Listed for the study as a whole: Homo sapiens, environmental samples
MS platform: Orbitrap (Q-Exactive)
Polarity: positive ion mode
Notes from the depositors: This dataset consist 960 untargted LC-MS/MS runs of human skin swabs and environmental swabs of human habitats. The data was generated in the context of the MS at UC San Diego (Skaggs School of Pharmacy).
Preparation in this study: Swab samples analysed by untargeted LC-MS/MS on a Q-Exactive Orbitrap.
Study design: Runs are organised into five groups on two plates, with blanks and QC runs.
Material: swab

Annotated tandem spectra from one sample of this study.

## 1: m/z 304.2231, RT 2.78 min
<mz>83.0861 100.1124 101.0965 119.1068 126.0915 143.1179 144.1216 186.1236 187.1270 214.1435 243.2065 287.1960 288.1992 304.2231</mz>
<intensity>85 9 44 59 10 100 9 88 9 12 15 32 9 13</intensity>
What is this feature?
Ion C14H30N3O4+, likely [M+H]+ of C14H29N3O4; structure open. Estimated probability 0.88.
Peak assignments: m/z 304.2231 C14H30N3O4+ (precursor); m/z 287.1960 C14H27N2O4+; m/z 243.2065 C13H27N2O2+; m/z 214.1435 C11H20NO3+; m/z 186.1236 C8H16N3O2+; m/z 143.1179 C7H15N2O+; m/z 126.0915 C7H12NO+; m/z 119.1068 C6H15O2+; m/z 101.0965 C6H13O+; m/z 100.1124 C6H14N+; m/z 83.0861 C6H11+

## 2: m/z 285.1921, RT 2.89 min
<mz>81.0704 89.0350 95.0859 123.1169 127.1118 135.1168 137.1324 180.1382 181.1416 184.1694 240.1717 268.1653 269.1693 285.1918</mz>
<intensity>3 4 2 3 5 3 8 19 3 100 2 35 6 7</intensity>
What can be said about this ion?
C13H25N4O3+ fits the precursor and fragments; [M+H]+ of C13H24N4O3. Structure not assigned.
Peak assignments: m/z 285.1918 C13H25N4O3+ (precursor); m/z 268.1653 C13H22N3O3+; m/z 184.1694 C11H22NO+; m/z 180.1382 C11H18NO+; m/z 137.1324 C10H17+; m/z 127.1118 C8H15O+

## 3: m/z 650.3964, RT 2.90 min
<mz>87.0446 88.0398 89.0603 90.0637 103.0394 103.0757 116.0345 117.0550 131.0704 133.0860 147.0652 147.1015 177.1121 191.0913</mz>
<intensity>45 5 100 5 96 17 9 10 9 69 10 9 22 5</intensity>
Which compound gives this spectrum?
Ion C28H60NO15+, likely [M+NH4]+ of C28H56O15; structure open. Likely class: Carboxylic acids and derivatives. Estimated probability 0.97.
Chance of each structure for C28H56O15 [M+NH4]+: 0.06 CCOC(=O)COCCOCCOCCOCCOCCOCCOCCOCCOCCOCCOCCOCCO (in silico); 0.04 COC(=O)CCOCCOCCOCCOCCOCCOCCOCCOCCOCCOCCOCCOCCO; 0.90 not listed
Peak assignments: m/z 191.0913 C8H15O5+; m/z 147.1015 C7H15O3+; m/z 147.0652 C6H11O4+; m/z 131.0704 C6H11O3+; m/z 117.0550 C5H9O3+; m/z 103.0757 C5H11O2+; m/z 103.0394 C4H7O3+; m/z 89.0603 C4H9O2+; m/z 87.0446 C4H7O2+

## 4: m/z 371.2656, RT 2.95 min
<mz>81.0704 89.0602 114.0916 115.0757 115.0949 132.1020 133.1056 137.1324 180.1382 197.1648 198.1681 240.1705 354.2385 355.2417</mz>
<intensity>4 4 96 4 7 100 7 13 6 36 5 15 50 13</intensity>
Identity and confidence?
Ion C18H35N4O4+, likely [M+H]+ of C18H34N4O4; structure open. Estimated probability 0.73.
Peak assignments: m/z 354.2385 C18H32N3O4+; m/z 240.1705 C12H22N3O2+; m/z 197.1648 C11H21N2O+; m/z 180.1382 C11H18NO+; m/z 137.1324 C10H17+; m/z 132.1020 C6H14NO2+; m/z 115.0757 C6H11O2+; m/z 114.0916 C6H12NO+

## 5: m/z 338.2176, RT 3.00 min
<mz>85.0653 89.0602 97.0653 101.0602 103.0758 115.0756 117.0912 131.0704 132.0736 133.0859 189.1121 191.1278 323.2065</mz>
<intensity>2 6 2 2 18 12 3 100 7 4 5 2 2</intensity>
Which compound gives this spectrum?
Ion C15H32NO7+, likely [M+NH4]+ of C15H28O7; structure open. Estimated probability 0.96.
Peak assignments: m/z 189.1121 C9H17O4+; m/z 131.0704 C6H11O3+; m/z 115.0756 C6H11O2+; m/z 103.0758 C5H11O2+; m/z 89.0602 C4H9O2+
